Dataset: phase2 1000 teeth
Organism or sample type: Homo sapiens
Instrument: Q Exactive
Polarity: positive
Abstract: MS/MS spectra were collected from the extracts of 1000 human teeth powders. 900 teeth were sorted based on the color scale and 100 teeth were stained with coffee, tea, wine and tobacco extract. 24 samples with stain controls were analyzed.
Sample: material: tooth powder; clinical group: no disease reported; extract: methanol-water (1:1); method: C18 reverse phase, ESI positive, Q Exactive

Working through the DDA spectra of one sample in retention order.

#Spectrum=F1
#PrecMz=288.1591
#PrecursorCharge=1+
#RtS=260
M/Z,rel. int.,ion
93.0699,0.012,
95.0855,0.067,C7H11+ (loss of C10H11NO3)
120.0808,0.015,
121.0647,0.012,
186.0915,0.018,
186.1275,0.012,
200.1072,0.010,
200.1432,0.011,
210.1277,0.020,
228.1384,0.202,C15H18NO+ (loss of C2H4O2)
242.1176,0.014,
256.1331,1.000,C16H18NO2+ (loss of CH4O)
273.1357,0.039,
288.1591,0.154,C17H22NO3+ precursor
C17H22NO3+; most likely C17H21NO3 as [M+H]+. No structure assigned. (p = 0.94)

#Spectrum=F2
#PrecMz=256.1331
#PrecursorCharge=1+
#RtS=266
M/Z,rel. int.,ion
95.0491,0.012,
105.0335,1.000,C7H5O+ (loss of C9H13NO)
134.0963,0.014,
136.0757,0.011,
137.0835,0.032,
223.0993,0.014,
238.1225,0.015,
241.1097,0.173,C15H15NO2+•
256.1330,0.664,C16H18NO2+ precursor
Composition C16H18NO2+; not identified further. (p = 1.00)

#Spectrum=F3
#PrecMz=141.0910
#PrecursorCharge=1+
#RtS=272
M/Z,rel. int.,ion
79.0544,0.184,C6H7+ (loss of C2H6O2)
81.0700,0.419,C6H9+ (loss of C2H4O2)
91.0542,0.095,C7H7+ (loss of CH6O2)
99.0804,0.136,C6H11O+ (loss of C2H2O)
109.0648,1.000,C7H9O+ (loss of CH4O)
141.0910,0.361,C8H13O2+ precursor
Composition C8H13O2+; not identified further. (p = 1.00)

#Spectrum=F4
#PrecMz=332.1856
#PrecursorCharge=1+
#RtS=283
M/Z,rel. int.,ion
172.1120,0.126,C12H14N+ (loss of C7H12O4)
204.1384,0.014,
212.1433,0.126,C15H18N+ (loss of C4H8O4)
232.1332,0.336,C14H18NO2+ (loss of C5H8O2)
272.1642,1.000,C17H22NO2+ (loss of C2H4O2)
332.1854,0.628,C19H26NO4+ precursor
Composition C19H26NO4+; not identified further. (p = 0.99)

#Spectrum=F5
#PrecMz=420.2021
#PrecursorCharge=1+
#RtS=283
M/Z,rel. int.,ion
191.1429,0.484,C13H19O+
200.1069,0.248,C13H14NO+
219.1380,0.917,C14H19O2+
224.1069,0.091,C15H14NO+ (loss of C7H16O6)
251.1640,0.382,C15H23O3+ (loss of C7H7NO4)
258.1486,0.113,C16H20NO2+ (loss of C6H10O5)
279.1587,1.000,C16H23O4+ (loss of C6H7NO3)
283.1898,0.237,C16H27O4+ (loss of C6H3NO3)
311.1847,0.250,C17H27O5+ (loss of C5H3NO2)
318.1696,0.128,C18H24NO4+ (loss of C4H6O3)
342.1699,0.143,C20H24NO4+ (loss of C2H6O3)
343.2115,0.223,
371.2063,0.296,
402.1909,0.114,C22H28NO6+ (loss of H2O)
Tentative composition C22H30NO7+. (p = 0.80)

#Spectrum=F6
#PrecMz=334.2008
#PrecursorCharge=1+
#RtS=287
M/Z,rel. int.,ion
107.0855,1.000,C8H11+
108.0807,0.533,C7H10N+
109.1011,0.051,C8H13+
135.0803,0.054,C9H11O+ (loss of C10H17NO3)
146.0963,0.075,C10H12N+ (loss of C9H16O4)
167.1066,0.625,C10H15O2+ (loss of C9H13NO2)
174.0912,0.070,C11H12NO+ (loss of C8H16O3)
195.1014,0.180,C11H15O3+ (loss of C8H13NO)
227.1278,0.047,C12H19O4+ (loss of C7H9N)
242.1538,0.482,C16H20NO+ (loss of C3H8O3)
270.1485,0.112,C17H20NO2+ (loss of C2H8O2)
274.1797,0.059,C17H24NO2+ (loss of C2H4O2)
302.1746,0.054,C18H24NO3+ (loss of CH4O)
334.2010,0.890,C19H28NO4+ precursor
Composition C19H28NO4+; not identified further. (p = 1.00)

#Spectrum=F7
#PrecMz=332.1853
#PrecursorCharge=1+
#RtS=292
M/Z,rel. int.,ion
172.1120,0.074,C12H14N+ (loss of C7H12O4)
212.1093,0.017,
212.1432,0.108,C15H18N+ (loss of C4H8O4)
232.1332,0.112,C14H18NO2+ (loss of C5H8O2)
244.1335,0.013,
272.1642,1.000,C17H22NO2+ (loss of C2H4O2)
332.1854,0.798,C19H26NO4+ precursor
Composition C19H26NO4+; not identified further. (p = 0.99)

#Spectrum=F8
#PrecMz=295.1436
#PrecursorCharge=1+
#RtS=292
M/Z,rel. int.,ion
105.0335,0.090,C7H5O+ (loss of C11H14N2O)
157.0285,0.015,
182.0962,0.011,C13H12N+ (loss of C5H7NO2)
204.0807,0.062,C15H10N+ (*C(C#N)=C(c1ccccc1)c1ccccc1)
232.0756,1.000,C16H10NO+ (*C(=O)C(C#N)=C(c1ccccc1)c1ccccc1)
235.0751,0.011,C16H11O2+ (loss of C2H8N2)
250.0860,0.587,C16H12NO2+ (loss of C2H7N)
278.1171,0.228,C18H16NO2+ (loss of NH3)
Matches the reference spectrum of Ethyl 2-cyano-3,3-diphenylacrylate. Formula C18H15NO2, ion [M+NH4]+, structure C(C)OC(=O)C(C#N)=C(c1ccccc1)c1ccccc1.

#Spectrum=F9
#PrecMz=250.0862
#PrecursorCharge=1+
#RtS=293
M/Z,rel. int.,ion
104.0494,0.017,
105.0335,0.271,C7H5O+ (loss of C9H7NO)
147.0439,0.013,
157.0285,0.017,
175.0390,0.014,
177.0698,0.031,
182.0963,0.023,
195.0805,0.013,
203.0727,0.035,
204.0807,0.274,C15H10N+ (loss of CH2O2)
206.0964,0.016,
222.0914,0.034,
232.0756,1.000,C16H10NO+ (loss of H2O)
250.0860,0.279,C16H12NO2+ precursor
Composition C16H12NO2+; not identified further. (p = 1.00)

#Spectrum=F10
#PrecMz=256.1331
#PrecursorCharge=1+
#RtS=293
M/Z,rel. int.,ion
91.0542,0.017,C7H7+ (loss of C9H11NO2)
93.0698,0.019,C7H9+ (loss of C9H9NO2)
105.0334,0.042,C7H5O+ (loss of C9H13NO)
120.0807,0.385,C8H10N+ (loss of C8H8O2)
195.1042,0.016,
196.1119,0.037,C14H14N+ (loss of C2H4O2)
198.0911,0.021,C13H12NO+ (loss of C3H6O)
211.0991,0.076,C14H13NO+•
212.1068,0.025,C14H14NO+ (loss of C2H4O)
213.1147,0.105,C14H15NO+•
226.1225,0.042,C15H16NO+ (loss of CH2O)
227.1304,0.050,C15H17NO+•
228.1382,0.221,C15H18NO+ (loss of CO)
256.1329,1.000,C16H18NO2+ precursor
C16H18NO2+; most likely C16H17NO2 as [M+H]+. No structure assigned. (p = 0.99)

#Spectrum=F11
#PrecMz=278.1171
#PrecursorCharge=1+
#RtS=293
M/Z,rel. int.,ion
105.0335,0.166,C7H5O+ (loss of C11H11NO)
147.0439,0.011,C9H7O2+ (loss of C9H9N)
157.0285,0.017,
177.0700,0.010,
182.0962,0.014,C13H12N+ (loss of C5H4O2)
203.0728,0.014,
204.0808,0.144,C15H10N+ (*C(C#N)=C(c1ccccc1)c1ccccc1)
206.0965,0.012,C15H12N+ (*C(C#N)=C(c1ccccc1)c1ccccc1)
222.0916,0.018,C15H12NO+ (loss of C3H4O)
232.0757,1.000,C16H10NO+ (loss of C2H6O)
250.0861,0.340,C16H12NO2+ (loss of C2H4)
278.1172,0.048,C18H16NO2+ precursor
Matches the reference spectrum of Ethyl 2-cyano-3,3-diphenylacrylate. Formula C18H15NO2, ion [M+H]+, structure c1cccc(C(=C(C#N)C(=O)OCC)c2ccccc2)c1. Possibly an in-source product of F8.

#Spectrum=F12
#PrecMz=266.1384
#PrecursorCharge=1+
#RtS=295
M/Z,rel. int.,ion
99.0441,0.019,
113.0599,0.019,
118.0648,0.014,
120.0808,0.493,C8H10N+ (loss of C6H10O4)
122.0964,0.024,
131.0703,0.236,C6H11O3+ (loss of C8H9NO)
136.0757,1.000,C8H10NO+ (loss of C6H10O3)
148.0757,0.128,C9H10NO+ (loss of C5H10O3)
178.1227,0.056,C11H16NO+ (loss of C3H4O3)
188.1070,0.231,C12H14NO+ (loss of C2H6O3)
206.1176,0.669,C12H16NO2+ (loss of C2H4O2)
238.1437,0.115,C13H20NO3+ (loss of CO)
248.1278,0.027,
266.1384,0.080,C14H20NO4+ precursor
Composition C14H20NO4+; not identified further. (p = 1.00)

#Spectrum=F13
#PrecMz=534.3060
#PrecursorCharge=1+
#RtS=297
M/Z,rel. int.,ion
89.0597,0.067,
107.0490,0.013,
113.0597,1.000,C6H9O2+
133.0648,0.018,
133.0859,0.086,
135.0804,0.165,C9H11O+
161.0961,0.066,C11H13O+
205.1223,0.027,
223.1329,0.035,
247.1325,0.019,
267.1588,0.284,C15H23O4+
291.1587,0.654,C17H23O4+
C29H44NO8+; most likely C29H40O8 as [M+NH4]+. No structure assigned. Likely class: Benzene and substituted derivatives. (p = 0.96).
Ranked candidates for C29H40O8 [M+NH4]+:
C=C(C)C(=O)OCCOCCOc1ccc(C(C)(C)c2ccc(OCCOCCOCCO)cc2)cc1 (in silico) 0.21
something else 0.79

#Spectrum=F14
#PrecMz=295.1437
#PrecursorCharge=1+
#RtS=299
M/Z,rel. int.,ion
105.0335,0.084,C7H5O+ (loss of C11H14N2O)
149.0234,0.011,
157.0286,0.011,
175.0390,0.011,
182.0963,0.011,C13H12N+ (loss of C5H7NO2)
204.0807,0.055,C15H10N+ (*C(C#N)=C(c1ccccc1)c1ccccc1)
222.0916,0.013,C15H12NO+ (loss of C3H7NO)
232.0757,1.000,C16H10NO+ (*C(=O)C(C#N)=C(c1ccccc1)c1ccccc1)
235.0751,0.011,C16H11O2+ (loss of C2H8N2)
250.0861,0.672,C16H12NO2+ (loss of C2H7N)
278.1172,0.311,C18H16NO2+ (loss of NH3)
Level 2: Ethyl 2-cyano-3,3-diphenylacrylate | C18H15NO2 | [M+NH4]+ | c1ccccc1C(=C(C#N)C(=O)OCC)c1ccccc1

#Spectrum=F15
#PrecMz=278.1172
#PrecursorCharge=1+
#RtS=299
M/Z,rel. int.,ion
105.0335,0.172,C7H5O+ (loss of C11H11NO)
147.0439,0.012,C9H7O2+ (loss of C9H9N)
157.0285,0.013,
175.0391,0.012,
177.0700,0.010,
182.0963,0.014,C13H12N+ (loss of C5H4O2)
203.0727,0.015,
204.0808,0.141,C15H10N+ (*C(C#N)=C(c1ccccc1)c1ccccc1)
206.0965,0.012,C15H12N+ (*C(C#N)=C(c1ccccc1)c1ccccc1)
222.0915,0.025,C15H12NO+ (loss of C3H4O)
232.0756,1.000,C16H10NO+ (loss of C2H6O)
250.0861,0.383,C16H12NO2+ (loss of C2H4)
278.1170,0.061,C18H16NO2+ precursor
Level 2: Ethyl 2-cyano-3,3-diphenylacrylate | C18H15NO2 | [M+H]+ | CCOC(=O)C(C#N)=C(c1ccccc1)c1ccccc1 May be an in-source fragment of F14.

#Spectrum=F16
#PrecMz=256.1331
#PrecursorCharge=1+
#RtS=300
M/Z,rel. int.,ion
91.0541,0.013,
95.0492,0.012,
105.0336,1.000,C7H5O+ (loss of C9H13NO)
105.0698,0.047,C8H9+ (loss of C8H9NO2)
118.0651,0.223,C8H8N+ (loss of C8H10O2)
120.0808,0.026,
223.0993,0.033,
224.1066,0.018,
228.1379,0.022,
228.1743,0.017,
238.1226,0.016,
239.1069,0.032,
241.1098,0.037,
256.1331,0.482,C16H18NO2+ precursor
C16H18NO2+; most likely C16H17NO2 as [M+H]+. No structure assigned. (p = 0.88)

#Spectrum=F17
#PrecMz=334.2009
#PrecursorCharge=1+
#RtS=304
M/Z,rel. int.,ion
115.0753,1.000,C6H11O2+
160.1120,0.019,
219.1253,0.013,
233.1365,0.011,
234.1485,0.012,
242.1537,0.040,C16H20NO+ (loss of C3H8O3)
274.1797,0.164,C17H24NO2+ (loss of C2H4O2)
302.1745,0.061,C18H24NO3+ (loss of CH4O)
334.2009,0.354,C19H28NO4+ precursor
Tentative composition C19H28NO4+. (p = 0.80)

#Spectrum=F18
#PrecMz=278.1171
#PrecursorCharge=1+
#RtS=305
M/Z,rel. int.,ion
105.0335,0.164,C7H5O+ (loss of C11H11NO)
147.0439,0.011,C9H7O2+ (loss of C9H9N)
157.0285,0.011,
175.0389,0.013,
177.0698,0.010,
182.0962,0.013,C13H12N+ (loss of C5H4O2)
203.0727,0.013,
204.0807,0.126,C15H10N+ (*C(C#N)=C(c1ccccc1)c1ccccc1)
206.0964,0.012,C15H12N+ (*C(C#N)=C(c1ccccc1)c1ccccc1)
222.0915,0.030,C15H12NO+ (loss of C3H4O)
232.0756,1.000,C16H10NO+ (loss of C2H6O)
250.0860,0.379,C16H12NO2+ (loss of C2H4)
278.1170,0.058,C18H16NO2+ precursor
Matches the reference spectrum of Ethyl 2-cyano-3,3-diphenylacrylate. Formula C18H15NO2, ion [M+H]+, structure CCOC(=O)C(C#N)=C(c1ccccc1)c1ccccc1.

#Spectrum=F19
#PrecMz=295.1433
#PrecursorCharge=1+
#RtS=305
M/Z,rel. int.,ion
105.0334,0.090,C7H5O+ (loss of C11H14N2O)
134.0963,0.012,
149.0233,0.017,
165.0183,0.027,
175.0389,0.014,
182.0961,0.011,C13H12N+ (loss of C5H7NO2)
204.0807,0.052,C15H10N+ (*C(C#N)=C(c1ccccc1)c1ccccc1)
222.0914,0.017,C15H12NO+ (loss of C3H7NO)
232.0756,1.000,C16H10NO+ (*C(=O)C(C#N)=C(c1ccccc1)c1ccccc1)
235.0749,0.012,C16H11O2+ (loss of C2H8N2)
250.0860,0.695,C16H12NO2+ (loss of C2H7N)
278.1171,0.312,C18H16NO2+ (loss of NH3)
Ethyl 2-cyano-3,3-diphenylacrylate, C18H15NO2, [M+NH4]+, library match (level 2). SMILES CCOC(=O)C(C#N)=C(c1ccccc1)c1ccccc1

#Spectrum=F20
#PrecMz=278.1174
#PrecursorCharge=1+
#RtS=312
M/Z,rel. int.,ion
105.0335,0.169,C7H5O+ (loss of C11H11NO)
147.0440,0.010,C9H7O2+ (loss of C9H9N)
175.0391,0.017,
182.0963,0.014,C13H12N+ (loss of C5H4O2)
203.0726,0.013,
204.0809,0.126,C15H10N+ (*C(C#N)=C(c1ccccc1)c1ccccc1)
206.0966,0.013,C15H12N+ (*C(C#N)=C(c1ccccc1)c1ccccc1)
222.0916,0.035,C15H12NO+ (loss of C3H4O)
232.0757,1.000,C16H10NO+ (loss of C2H6O)
250.0862,0.391,C16H12NO2+ (loss of C2H4)
278.1171,0.064,C18H16NO2+ precursor
Ethyl 2-cyano-3,3-diphenylacrylate, C18H15NO2, [M+H]+, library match (level 2). SMILES N#CC(C(=O)OCC)=C(c1ccccc1)c1ccccc1

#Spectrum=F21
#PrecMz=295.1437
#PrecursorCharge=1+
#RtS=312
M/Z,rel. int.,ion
105.0335,0.089,C7H5O+ (loss of C11H14N2O)
134.0964,0.042,
149.0235,0.020,
175.0391,0.016,
182.0964,0.011,C13H12N+ (loss of C5H7NO2)
204.0809,0.049,C15H10N+ (*C(C#N)=C(c1ccccc1)c1ccccc1)
217.0237,0.018,
222.0914,0.018,C15H12NO+ (loss of C3H7NO)
232.0757,1.000,C16H10NO+ (*C(=O)C(C#N)=C(c1ccccc1)c1ccccc1)
235.0749,0.011,C16H11O2+ (loss of C2H8N2)
250.0862,0.677,C16H12NO2+ (loss of C2H7N)
278.1173,0.307,C18H16NO2+ (loss of NH3)
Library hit: Ethyl 2-cyano-3,3-diphenylacrylate; C18H15NO2; [M+NH4]+; CCOC(=O)C(C#N)=C(c1ccccc1)c1ccccc1.

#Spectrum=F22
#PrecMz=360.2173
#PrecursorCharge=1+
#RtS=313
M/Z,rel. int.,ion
95.0492,0.013,
95.0856,0.010,
105.0336,0.705,C7H5O+
108.0808,0.010,
121.1012,0.052,C9H13+
134.0600,0.024,
135.1167,0.012,
152.0707,0.072,C8H10NO2+
163.1120,0.017,
164.0707,0.079,C9H10NO2+ (loss of C12H20O2)
180.1020,0.174,C10H14NO2+ (loss of C11H16O2)
192.1020,1.000,C11H14NO2+ (loss of C10H16O2)
328.1908,0.020,
360.2173,0.333,C21H30NO4+ precursor
Composition C21H30NO4+; not identified further. (p = 1.00)

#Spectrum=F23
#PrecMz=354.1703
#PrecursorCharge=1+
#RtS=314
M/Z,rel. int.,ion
81.0336,0.072,C5H5O+
95.0491,0.014,
105.0335,0.841,C7H5O+
113.0597,1.000,C6H9O2+
354.1702,0.290,C21H24NO4+ precursor
Composition C21H24NO4+; not identified further. (p = 0.97)

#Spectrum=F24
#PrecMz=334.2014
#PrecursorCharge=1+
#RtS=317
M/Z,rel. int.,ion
105.0336,0.067,C7H5O+
107.0855,1.000,C8H11+
108.0807,0.377,C7H10N+
109.1012,0.062,C8H13+
146.0964,0.047,C10H12N+ (loss of C9H16O4)
167.1067,0.566,C10H15O2+ (loss of C9H13NO2)
174.0913,0.073,C11H12NO+ (loss of C8H16O3)
195.1015,0.244,C11H15O3+ (loss of C8H13NO)
227.1279,0.124,C12H19O4+ (loss of C7H9N)
242.1539,0.493,C16H20NO+ (loss of C3H8O3)
270.1487,0.111,C17H20NO2+ (loss of C2H8O2)
274.1222,0.044,
302.1747,0.075,C18H24NO3+ (loss of CH4O)
334.2011,0.676,C19H28NO4+ precursor
Composition C19H28NO4+; not identified further. (p = 1.00)

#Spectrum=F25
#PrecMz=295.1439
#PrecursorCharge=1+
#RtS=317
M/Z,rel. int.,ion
105.0336,0.092,C7H5O+ (loss of C11H14N2O)
149.0235,0.025,
175.0393,0.016,
182.0965,0.011,C13H12N+ (loss of C5H7NO2)
204.0810,0.052,C15H10N+ (*C(C#N)=C(c1ccccc1)c1ccccc1)
222.0918,0.018,C15H12NO+ (loss of C3H7NO)
232.0759,1.000,C16H10NO+ (*C(=O)C(C#N)=C(c1ccccc1)c1ccccc1)
235.0752,0.011,C16H11O2+ (loss of C2H8N2)
250.0864,0.671,C16H12NO2+ (loss of C2H7N)
278.1175,0.308,C18H16NO2+ (loss of NH3)
C18H15NO2, seen as [M+NH4]+. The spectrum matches Ethyl 2-cyano-3,3-diphenylacrylate, CCOC(=O)C(C#N)=C(c1ccccc1)c1ccccc1 (MSI level 2).

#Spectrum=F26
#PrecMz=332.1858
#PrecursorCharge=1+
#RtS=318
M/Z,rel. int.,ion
107.0731,0.031,
107.0854,0.042,C8H11+
119.0856,0.050,C9H11+
120.0809,0.124,C8H10N+
121.0886,1.000,C8H11N+•
122.0964,0.378,C8H12N+
151.0754,0.112,C9H11O2+ (loss of C10H15NO2)
197.0809,0.018,
240.1382,0.016,
268.1331,0.014,
272.1644,0.024,
332.1858,0.073,C19H26NO4+ precursor
Tentative composition C19H26NO4+. (p = 0.84)

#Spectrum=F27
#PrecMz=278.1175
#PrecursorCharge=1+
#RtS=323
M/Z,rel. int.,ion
105.0335,0.164,C7H5O+ (loss of C11H11NO)
147.0440,0.010,C9H7O2+ (loss of C9H9N)
175.0391,0.016,
182.0963,0.013,C13H12N+ (loss of C5H4O2)
203.0728,0.011,
204.0808,0.118,C15H10N+ (*C(C#N)=C(c1ccccc1)c1ccccc1)
206.0966,0.011,C15H12N+ (*C(C#N)=C(c1ccccc1)c1ccccc1)
222.0916,0.034,C15H12NO+ (loss of C3H4O)
232.0757,1.000,C16H10NO+ (loss of C2H6O)
235.0750,0.011,C16H11O2+ (loss of C2H5N)
250.0862,0.388,C16H12NO2+ (loss of C2H4)
278.1170,0.063,C18H16NO2+ precursor
Putatively Ethyl 2-cyano-3,3-diphenylacrylate (C18H15NO2, [M+H]+): CCOC(=O)C(C#N)=C(c1ccccc1)c1ccccc1

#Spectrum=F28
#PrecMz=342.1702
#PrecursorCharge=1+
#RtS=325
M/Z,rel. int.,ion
105.0336,0.612,C7H5O+
107.0729,0.013,
120.0808,0.068,C8H10N+
121.0887,0.750,C8H11N+•
122.0965,0.131,C8H12N+
145.0887,0.029,
160.1122,1.000,C11H14N+ (loss of C9H10O4)
164.1070,0.020,
188.1071,0.053,C12H14NO+ (loss of C8H10O3)
220.1335,0.178,C13H18NO2+ (loss of C7H6O2)
221.0811,0.613,C12H13O4+ (loss of C8H11N)
283.1567,0.016,
314.1744,0.014,
342.1700,0.090,C20H24NO4+ precursor
Composition C20H24NO4+; not identified further. Likely class: Benzene and substituted derivatives. (p = 0.99)

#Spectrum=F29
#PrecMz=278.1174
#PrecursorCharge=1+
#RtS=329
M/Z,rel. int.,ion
89.0598,0.021,
105.0336,0.173,C7H5O+ (loss of C11H11NO)
107.0703,0.027,
149.0235,0.038,
158.1047,0.014,
175.0392,0.018,
182.0966,0.015,C13H12N+ (loss of C5H4O2)
203.0731,0.017,
204.0810,0.131,C15H10N+ (*C(C#N)=C(c1ccccc1)c1ccccc1)
206.0968,0.012,C15H12N+ (*C(C#N)=C(c1ccccc1)c1ccccc1)
222.0917,0.033,C15H12NO+ (loss of C3H4O)
232.0758,1.000,C16H10NO+ (loss of C2H6O)
250.0863,0.347,C16H12NO2+ (loss of C2H4)
278.1174,0.046,C18H16NO2+ precursor
Putatively Ethyl 2-cyano-3,3-diphenylacrylate (C18H15NO2, [M+H]+): CCOC(=O)C(C#N)=C(c1ccccc1)c1ccccc1

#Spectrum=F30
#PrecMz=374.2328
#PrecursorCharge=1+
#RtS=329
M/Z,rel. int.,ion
89.0597,0.019,
95.0855,0.014,
101.0597,0.022,
106.0651,0.498,C7H8N+
107.0854,0.015,
120.0807,0.061,C8H10N+
121.1011,0.123,C9H13+
135.1168,0.016,
164.1070,0.015,
178.0861,0.013,
194.1175,0.221,C11H16NO2+ (loss of C11H16O2)
206.1175,1.000,C12H16NO2+ (loss of C10H16O2)
286.1798,0.089,C18H24NO2+ (loss of C4H8O2)
374.2326,0.488,C22H32NO4+ precursor
Composition C22H32NO4+; not identified further. (p = 0.95)

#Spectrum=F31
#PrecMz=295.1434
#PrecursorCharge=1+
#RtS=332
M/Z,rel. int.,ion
105.0335,0.088,C7H5O+ (loss of C11H14N2O)
120.0808,0.010,
149.0234,0.039,
175.0390,0.016,
176.1070,0.027,
182.0962,0.011,C13H12N+ (loss of C5H7NO2)
204.0808,0.048,C15H10N+ (*C(C#N)=C(c1ccccc1)c1ccccc1)
222.0919,0.018,C15H12NO+ (loss of C3H7NO)
232.0758,1.000,C16H10NO+ (*C(=O)C(C#N)=C(c1ccccc1)c1ccccc1)
235.0751,0.011,C16H11O2+ (loss of C2H8N2)
250.0863,0.676,C16H12NO2+ (loss of C2H7N)
278.1173,0.301,C18H16NO2+ (loss of NH3)
[M+NH4]+, C18H15NO2, CCOC(=O)C(C#N)=C(c1ccccc1)c1ccccc1, Ethyl 2-cyano-3,3-diphenylacrylate [level 2]

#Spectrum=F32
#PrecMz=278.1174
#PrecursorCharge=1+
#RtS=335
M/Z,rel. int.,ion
105.0335,0.156,C7H5O+ (loss of C11H11NO)
175.0390,0.016,
182.0963,0.013,C13H12N+ (loss of C5H4O2)
203.0730,0.012,
204.0809,0.117,C15H10N+ (*C(C#N)=C(c1ccccc1)c1ccccc1)
206.0967,0.011,C15H12N+ (*C(C#N)=C(c1ccccc1)c1ccccc1)
222.0917,0.035,C15H12NO+ (loss of C3H4O)
232.0758,1.000,C16H10NO+ (loss of C2H6O)
250.0862,0.393,C16H12NO2+ (loss of C2H4)
278.1172,0.064,C18H16NO2+ precursor
C18H15NO2, seen as [M+H]+. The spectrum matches Ethyl 2-cyano-3,3-diphenylacrylate, CCOC(=O)C(C#N)=C(c1ccccc1)c1ccccc1 (MSI level 2). May be an in-source fragment of F31.

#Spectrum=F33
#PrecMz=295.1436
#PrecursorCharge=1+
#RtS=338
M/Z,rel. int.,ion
105.0336,0.095,C7H5O+ (loss of C11H14N2O)
149.0234,0.027,
175.0394,0.015,
182.0965,0.011,C13H12N+ (loss of C5H7NO2)
204.0809,0.054,C15H10N+ (*C(C#N)=C(c1ccccc1)c1ccccc1)
222.0917,0.018,C15H12NO+ (loss of C3H7NO)
232.0758,1.000,C16H10NO+ (*C(=O)C(C#N)=C(c1ccccc1)c1ccccc1)
235.0749,0.011,C16H11O2+ (loss of C2H8N2)
250.0863,0.630,C16H12NO2+ (loss of C2H7N)
278.1174,0.280,C18H16NO2+ (loss of NH3)
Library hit: Ethyl 2-cyano-3,3-diphenylacrylate; C18H15NO2; [M+NH4]+; c1ccccc1C(=C(C#N)C(=O)OCC)c1ccccc1.
